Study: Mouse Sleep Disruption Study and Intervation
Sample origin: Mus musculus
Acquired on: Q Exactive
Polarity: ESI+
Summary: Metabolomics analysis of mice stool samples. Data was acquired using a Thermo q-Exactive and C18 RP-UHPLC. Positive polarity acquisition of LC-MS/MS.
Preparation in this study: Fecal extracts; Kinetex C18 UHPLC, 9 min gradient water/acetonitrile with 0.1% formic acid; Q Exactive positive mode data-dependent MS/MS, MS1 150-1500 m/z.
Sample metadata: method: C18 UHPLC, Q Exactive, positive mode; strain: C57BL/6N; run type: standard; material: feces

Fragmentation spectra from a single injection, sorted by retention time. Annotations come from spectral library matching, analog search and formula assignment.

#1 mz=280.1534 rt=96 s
280.1537;49 C15H22NO4+ (precursor)
263.1468;20
262.1436;100 C15H20NO3+
235.1163;7
234.1128;38 C13H16NO3+
204.0441;9
164.1071;17 C10H14NO+
149.0234;38 C8H5O3+
124.0873;3
108.0441;4 C6H6NO+
90.9767;4
87.0443;8 C4H7O2+
80.9481;4
57.0704;4 C4H9+
Composition C15H22NO4+; not identified further.

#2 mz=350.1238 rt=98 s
350.1227;24 C17H20NO7+ (precursor)
336.1069;22 C16H18NO7+
319.0998;25
318.0970;100 C16H16NO6+
300.0862;12 C16H14NO5+
274.1073;47 C15H16NO4+
256.0969;52 C15H14NO3+
246.0762;28 C13H12NO4+
228.1022;11 C14H14NO2+
228.0656;53 C13H10NO3+
188.1070;41 C12H14NO+
180.1018;11 C10H14NO2+
178.0864;31 C10H12NO2+
90.9766;20
C17H20NO7+; most likely C17H19NO7 as [M+H]+. No structure assigned.

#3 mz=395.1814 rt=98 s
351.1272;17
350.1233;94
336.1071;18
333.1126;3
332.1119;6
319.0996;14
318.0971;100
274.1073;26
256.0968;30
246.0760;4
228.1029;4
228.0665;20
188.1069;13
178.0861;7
No annotation.

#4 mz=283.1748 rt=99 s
264.1232;12
250.1067;11
239.1489;37 C10H23O6+
232.0969;6
204.1024;6
192.1008;3
188.1074;11
177.1118;10 C8H17O4+
176.1072;3
151.0967;3
133.0859;53 C6H13O3+
89.0598;100 C4H9O2+
87.0441;7 C4H7O2+
73.0287;11 C3H5O2+
Composition C12H27O7+; not identified further. Possibly formed in the source.

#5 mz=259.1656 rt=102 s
236.9225;3
234.9530;3
215.1106;5
214.1074;67 C10H16NO4+
204.7807;3
194.9435;3
183.0850;2
182.0812;18 C9H12NO3+
155.0902;9
154.0865;100 C8H12NO2+
129.8649;2
126.0913;17 C7H12NO+
101.0597;18 C5H9O2+
72.0774;2
Composition C12H23N2O4+; not identified further.

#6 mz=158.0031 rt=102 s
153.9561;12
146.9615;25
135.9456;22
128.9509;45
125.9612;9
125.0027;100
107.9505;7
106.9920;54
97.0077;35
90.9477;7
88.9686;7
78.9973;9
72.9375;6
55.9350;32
No confident match or formula.

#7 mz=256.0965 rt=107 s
256.0967;31 C15H14NO3+ (precursor)
250.9386;3
239.1495;5
239.0903;7
238.0863;45 C15H12NO2+
232.9280;10
213.9222;3
213.1102;16
212.1070;100 C14H14NO+
204.9334;3
140.0683;20
133.0859;5
89.0598;10
84.9597;3
C15H14NO3+; most likely C15H13NO3 as [M+H]+. No structure assigned.

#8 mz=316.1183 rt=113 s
316.1177;11 C17H18NO5+ (precursor)
298.1068;2
284.0927;2
273.1309;7
272.1278;35 C16H18NO3+
241.1053;9
240.1019;50 C15H14NO2+
212.1081;3
198.0910;2
150.0631;15
149.0598;100 C9H9O2+
106.0371;2
105.0336;15 C7H5O+
C17H18NO5+; most likely C17H17NO5 as [M+H]+. No structure assigned.

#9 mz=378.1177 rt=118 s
248.0637;7
247.0603;100 C13H11O5+
219.0292;53 C11H7O5+
175.0391;16 C10H7O3+
147.0449;8 C9H7O2+
126.0549;27 C6H8NO2+
119.0488;8 C8H7O+
114.0550;15 C5H8NO2+
103.0530;7
57.0707;6 C4H9+
50.9743;5
Tentative composition C18H20NO8+.

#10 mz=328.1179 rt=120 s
328.1167;37 C18H18NO5+ (precursor)
311.1092;18
310.1068;82 C18H16NO4+
284.1291;12 C17H18NO3+
283.1749;29
282.0758;53 C16H12NO4+
256.0959;5 C15H14NO3+
238.0862;55 C15H12NO2+
177.1118;14
133.0860;64
98.9842;18
89.0598;100
73.0288;21 C3H5O2+
70.0654;5 C4H8N+
C18H18NO5+; most likely C18H17NO5 as [M+H]+. No structure assigned.

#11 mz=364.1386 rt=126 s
364.1389;10 C18H22NO7+ (precursor)
337.1110;9
336.1075;48 C16H18NO7+
319.1005;19
318.0971;100 C16H16NO6+
274.1071;39 C15H16NO4+
256.0968;37 C15H14NO3+
246.0760;19 C13H12NO4+
228.1011;14 C14H14NO2+
228.0659;38 C13H10NO3+
206.1177;9 C12H16NO2+
188.1070;28 C12H14NO+
180.1022;9 C10H14NO2+
178.0863;21 C10H12NO2+
C18H22NO7+; most likely C18H21NO7 as [M+H]+. No structure assigned.

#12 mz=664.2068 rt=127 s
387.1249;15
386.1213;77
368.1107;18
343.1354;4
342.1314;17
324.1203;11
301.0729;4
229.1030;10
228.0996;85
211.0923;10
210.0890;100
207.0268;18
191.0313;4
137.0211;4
No annotation.

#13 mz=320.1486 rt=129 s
320.1489;100 C17H22NO5+ (precursor)
292.1173;7 C15H18NO5+
275.1101;5
274.1071;22 C15H16NO4+
274.0292;3
228.1019;2 C14H14NO2+
189.0548;4 C11H9O3+
158.0065;4
156.0113;5
151.0990;2
150.0914;2 C9H12NO+
136.1122;6 C9H14N+
112.0757;11 C6H10NO+
98.0602;7 C5H8NO+
C17H22NO5+; most likely C17H21NO5 as [M+H]+. No structure assigned.

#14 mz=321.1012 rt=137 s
321.1010;100 C14H17N4O3S+ (precursor)
303.2848;4
255.1239;6 C14H15N4O+
204.0441;45 C6H10N3O3S+
198.0219;9 C8H8NO3S+
136.0753;5 C8H10NO+
134.0599;20 C8H8NO+
124.0870;20 C6H10N3+
109.0817;4
108.0443;5
104.0618;3
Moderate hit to N4-Acetylsulfamethazine, N(c1nc(C)cc(C)n1)S(=O)(=O)c1ccc(N=C(C)O)cc1; C14H16N4O3S as [M+H]+. The formula is firmer than the structure.

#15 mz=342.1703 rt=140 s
342.1676;10 C20H24NO4+ (precursor)
324.1603;9 C20H22NO3+
306.1487;8 C20H20NO2+
298.1430;1
207.0804;2
179.0854;5 C14H11+
163.0755;57 C10H11O2+
105.0336;37 C7H5O+
102.0911;1
89.0604;1
87.0440;2
70.0654;1
59.0690;2
58.0657;100 C3H8N+
Composition C20H24NO4+; not identified further.

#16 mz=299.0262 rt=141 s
299.0262;44 C10H11N4O3S2+ (precursor)
185.0096;9
184.0064;100 C7H6NO3S+
148.0506;24 C7H6N3O+
138.0550;10 C7H8NO2+
137.0429;2
136.0394;24 C7H6NO2+
133.0858;2
120.0444;21 C7H6NO+
116.0277;20 C3H6N3S+
108.0444;4 C6H6NO+
93.0336;13 C6H5O+
89.0597;5
65.0389;8 C5H5+
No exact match. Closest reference: sulfamethizole, Cc1nnc(NS(=O)(=O)c2ccc(N)cc2)s1 ([M+H]+ 271.0318), shifted by +27.9949 (+CO). Likely C10H10N4O3S2, observed as [M+H]+. The formula is firmer than the structure.

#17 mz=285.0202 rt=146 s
285.0204;14 C10H10ClN4O2S+ (precursor)
157.0151;7
156.0115;100 C6H6NO2S+
130.0168;4 C4H5ClN3+
110.0601;2 C6H8NO+
109.0478;2
108.0444;34 C6H6NO+
93.0529;2
92.0495;22 C6H6N+
68.0498;2 C4H6N+
65.0389;1 C5H5+
Level 2: Sulfachloropyridazine | C10H9ClN4O2S | [M+H]+ | O=S(=O)(Nc1ccc(Cl)nn1)c1ccc(N)cc1 Ambiguous: Sulfaclozine (Nc1ccc(S(=O)(=O)Nc2cncc(Cl)n2)cc1) fits too.

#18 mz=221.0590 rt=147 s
221.0591;100 C10H10ClN4+ (precursor)
187.0936;4
186.0900;38 C10H10N4+•
185.0823;13 C10H9N4+
170.0714;1
169.0635;1
159.0795;1
108.0683;3
107.0604;1
C10H10ClN4+; most likely C10H9ClN4 as [M+H]+. No structure assigned.
Ranked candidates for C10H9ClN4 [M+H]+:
4-N-(6-chloropyridazin-3-yl)benzene-1,4-diamine, Nc1ccc(Nc2ccc(Cl)nn2)cc1 0.29
4-N-(5-chloropyrimidin-2-yl)benzene-1,4-diamine, Nc1ccc(Nc2ncc(Cl)cn2)cc1 0.04
Nc1ccc(Nc2nccc(Cl)n2)cc1 (in silico) 0.03
none of these 0.64

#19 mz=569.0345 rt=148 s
286.0233;7
285.0204;57
157.0151;6
156.0115;100
130.0168;3
110.0600;2
109.0478;1
108.0445;19 C6H6NO+
92.0495;8 C6H6N+
68.0498;2
Composition C20H19Cl2N8O4S2+; not identified further.

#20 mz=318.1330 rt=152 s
318.1338;84 C17H20NO5+ (precursor)
291.1049;22
290.1018;100 C15H16NO5+
273.0945;13
272.0918;61 C15H14NO4+
228.1030;4 C14H14NO2+
200.1070;5 C13H14NO+
164.1039;3
163.0991;16 C10H13NO+•
159.0919;5
150.0629;4
149.0602;4 C9H9O2+
144.8620;3
144.0805;4
C17H20NO5+; most likely C17H19NO5 as [M+H]+. No structure assigned.

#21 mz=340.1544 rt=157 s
340.1544;21 C20H22NO4+ (precursor)
323.1473;20
322.1436;82 C20H20NO3+
304.1330;3
251.0701;3
223.0753;3
195.0806;2
193.0648;4
180.0890;5
179.0856;27 C14H11+
98.0602;5 C5H8NO+
84.0809;3
59.0689;3
58.0656;100 C3H8N+
Composition C20H22NO4+; not identified further.

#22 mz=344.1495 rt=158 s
344.1496;100 C19H22NO5+ (precursor)
327.2003;2
313.1260;15
312.1225;66 C18H18NO4+
299.1102;18
298.1069;88 C17H16NO4+
267.0844;9
266.0810;55 C16H12NO3+
240.1021;21 C15H14NO2+
198.0913;11 C13H12NO+
163.0756;17 C10H11O2+
133.0862;4
105.0336;12 C7H5O+
89.0599;7
C19H22NO5+; most likely C19H21NO5 as [M+H]+. No structure assigned.

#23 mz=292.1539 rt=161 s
292.1540;100 C16H22NO4+ (precursor)
274.1435;9 C16H20NO3+
265.1261;1
264.1232;7 C14H18NO4+
246.1120;3 C14H16NO3+
229.1057;3
228.1019;20 C14H14NO2+
218.1176;2 C13H16NO2+
218.0595;4
202.1237;1
201.1105;1
200.1068;11 C13H14NO+
156.0115;1
138.1027;2
C16H22NO4+; most likely C16H21NO4 as [M+H]+. No structure assigned.

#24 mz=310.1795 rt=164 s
310.1796;39 C20H24NO2+ (precursor)
238.0859;9 C15H12NO2+
219.1170;4
205.1017;5 C16H13+
203.0845;2
193.1019;3
191.0861;3
152.1854;2
133.0855;9
120.9888;2
89.0597;22
73.0287;24 C3H5O2+
59.0497;2
58.0656;100 C3H8N+
Composition C20H24NO2+; not identified further.

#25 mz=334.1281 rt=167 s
334.1285;55 C17H20NO6+ (precursor)
306.1322;20
260.0909;43 C14H14NO4+
249.0752;11 C13H13O5+
221.0814;11 C12H13O4+
221.0453;7 C11H9O5+
175.0392;79 C10H7O3+
150.0634;35
149.0596;43 C9H9O2+
147.0446;29 C9H7O2+
119.0494;15 C8H7O+
98.0601;100 C5H8NO+
86.0602;36 C4H8NO+
70.0655;11 C4H8N+
C17H20NO6+; most likely C17H19NO6 as [M+H]+. No structure assigned.

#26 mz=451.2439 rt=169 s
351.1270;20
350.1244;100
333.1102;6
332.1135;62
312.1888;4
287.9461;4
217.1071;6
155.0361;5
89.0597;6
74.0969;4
Not annotated.

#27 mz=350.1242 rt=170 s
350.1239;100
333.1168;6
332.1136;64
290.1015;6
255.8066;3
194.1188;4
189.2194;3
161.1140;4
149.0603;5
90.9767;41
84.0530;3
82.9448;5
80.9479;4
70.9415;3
Not annotated.

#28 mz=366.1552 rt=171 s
335.1321;16
334.1288;91 C17H20NO6+
306.1343;23 C16H20NO5+
261.0954;8
260.0916;49 C14H14NO4+
249.0752;19 C13H13O5+
221.0804;17 C12H13O4+
176.0419;6
175.0393;74 C10H7O3+
147.0441;24 C9H7O2+
99.0637;6
98.0602;100 C5H8NO+
90.9768;27
86.0602;34 C4H8NO+
C18H24NO7+; most likely C18H23NO7 as [M+H]+. No structure assigned.

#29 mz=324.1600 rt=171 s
324.1594;44 C20H22NO3+ (precursor)
307.1522;22
306.1486;75 C20H20NO2+
246.0998;14
245.0962;48 C18H13O+
233.0962;15 C17H13O+
232.9293;4
217.1018;19 C17H13+
215.0859;6 C17H11+
207.0806;19 C15H11O+
179.0853;5 C14H11+
88.0759;78 C4H10NO+
84.0808;5 C5H10N+
58.0657;100 C3H8N+
C20H22NO3+; most likely C20H21NO3 as [M+H]+. No structure assigned.

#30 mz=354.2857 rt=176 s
310.2313;3
309.2247;27
308.8978;4
175.1333;15 C9H19O3+
133.0863;5 C6H13O3+
122.8823;3
117.0910;50 C6H13O2+
90.9767;3
89.0600;29 C4H9O2+
85.9586;3
73.0288;16 C3H5O2+
59.0496;100 C3H7O+
58.0657;4
C17H40NO6+; most likely C17H36O6 as [M+NH4]+. No structure assigned.
Ranked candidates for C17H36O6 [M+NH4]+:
CCOCC(C)OCC(C)OCC(C)OCC(C)OCC(C)O 0.46
CCOC(C)COC(C)COC(C)COC(C)COC(C)CO 0.29
none of these 0.25

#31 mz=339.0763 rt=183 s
339.0763;100 C13H15N4O5S+ (precursor)
306.1481;7
273.0978;11 C13H13N4O3+
218.0232;5 C6H8N3O4S+
201.0536;3
184.0063;17 C7H6NO3S+
156.0771;33 C6H10N3O2+
155.0690;32 C6H9N3O2+•
154.0613;16 C6H8N3O2+
148.0506;7 C7H6N3O+
136.0391;6 C7H6NO2+
120.0445;7 C7H6NO+
93.0336;4 C6H5O+
58.0656;4 C3H8N+
C13H15N4O5S+; most likely C13H14N4O5S as [M+H]+. No structure assigned. Class: Benzene and substituted derivatives.
Ranked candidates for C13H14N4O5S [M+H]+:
COc1cc(NS(=O)(=O)c2ccc(NC=O)cc2)nc(OC)n1 0.49
COc1cc(OC)nc(NS(=O)(=O)c2ccc(NC=O)cc2)n1 (in silico) 0.06
none of these 0.45

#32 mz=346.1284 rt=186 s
346.1280;4 C18H20NO6+ (precursor)
319.1006;18
318.0972;94 C16H16NO6+
301.0899;19
300.0862;100 C16H14NO5+
282.0739;2
272.0916;1
220.0311;1
171.1809;1
C18H20NO6+; most likely C18H19NO6 as [M+H]+. No structure assigned.

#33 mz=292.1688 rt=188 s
292.1693;100 C20H22NO+ (precursor)
274.1588;9 C20H20N+
247.1117;16 C18H15O+
230.1048;7
229.1014;36 C18H13+
220.1204;3
219.1171;18 C17H15+
219.0833;3
203.0855;6 C16H11+
191.0856;6 C15H11+
178.0777;7 C14H10+•
91.0543;18 C7H7+
84.0810;56 C5H10N+
58.0657;23 C3H8N+
C20H22NO+; most likely C20H21NO as [M+H]+. No structure assigned. Class: Dibenzocycloheptenes.
Ranked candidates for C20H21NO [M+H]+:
CN(C)CCC=C1c2ccccc2C2OC2c2ccccc21 0.24
CN(C)CCC=C1c2ccccc2CC(=O)c2ccccc21 (in silico) 0.14
none of these 0.62
